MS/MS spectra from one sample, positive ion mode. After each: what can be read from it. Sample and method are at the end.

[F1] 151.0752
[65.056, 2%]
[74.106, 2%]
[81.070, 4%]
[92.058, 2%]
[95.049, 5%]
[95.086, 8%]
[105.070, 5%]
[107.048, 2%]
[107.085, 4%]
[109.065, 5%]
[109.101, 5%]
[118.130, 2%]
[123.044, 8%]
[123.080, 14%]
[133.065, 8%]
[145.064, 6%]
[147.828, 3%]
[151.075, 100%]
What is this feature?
The ion is C9H11O2+. Confidence 1.00. Retention time: 11 s.
Peak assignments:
- 81.070 C6H9+
- 95.049 C6H7O+
- 95.086 C7H11+
- 105.070 C8H9+
- 107.085 C8H11+
- 109.065 C7H9O+
- 123.044 C7H7O2+
- 123.080 C8H11O+
- 133.065 C9H9O+
- 151.075 C9H11O2+ precursor

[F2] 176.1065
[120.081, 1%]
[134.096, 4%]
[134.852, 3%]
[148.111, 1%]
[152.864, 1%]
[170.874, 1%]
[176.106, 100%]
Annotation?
The ion is C11H14NO+. Confidence 0.99. Retention time: 38 s.
Peak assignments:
- 120.081 C8H10N+
- 134.096 C9H12N+
- 148.111 C10H14N+
- 176.106 C11H14NO+ precursor

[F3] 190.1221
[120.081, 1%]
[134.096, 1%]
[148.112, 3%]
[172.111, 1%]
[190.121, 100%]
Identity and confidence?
The ion is C12H16NO+. Confidence 1.00. Retention time: 38 s.
Peak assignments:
- 120.081 C8H10N+
- 134.096 C9H12N+
- 148.112 C10H14N+
- 172.111 C12H14N+
- 190.121 C12H16NO+ precursor

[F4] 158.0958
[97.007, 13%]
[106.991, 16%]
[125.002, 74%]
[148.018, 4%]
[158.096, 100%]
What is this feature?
No annotation. Retention time: 52 s.

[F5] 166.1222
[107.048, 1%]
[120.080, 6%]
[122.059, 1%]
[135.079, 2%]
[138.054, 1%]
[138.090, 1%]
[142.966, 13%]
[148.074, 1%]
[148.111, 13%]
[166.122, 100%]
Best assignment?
The ion is C10H16NO+. Confidence 1.00. Retention time: 72 s.
Peak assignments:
- 107.048 C7H7O+
- 120.080 C8H10N+
- 122.059 C7H8NO+
- 135.079 C9H11O+
- 138.090 C8H12NO+
- 148.111 C10H14N+
- 166.122 C10H16NO+ precursor

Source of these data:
Source given for the study: environmental samples
Acquired on: LTQ Orbitrap Elite
Latitude and longitude as deposited: 32.54 N, 117.12 W
Site: Border Field
Material: aerosol
Setting: coastal air
Method: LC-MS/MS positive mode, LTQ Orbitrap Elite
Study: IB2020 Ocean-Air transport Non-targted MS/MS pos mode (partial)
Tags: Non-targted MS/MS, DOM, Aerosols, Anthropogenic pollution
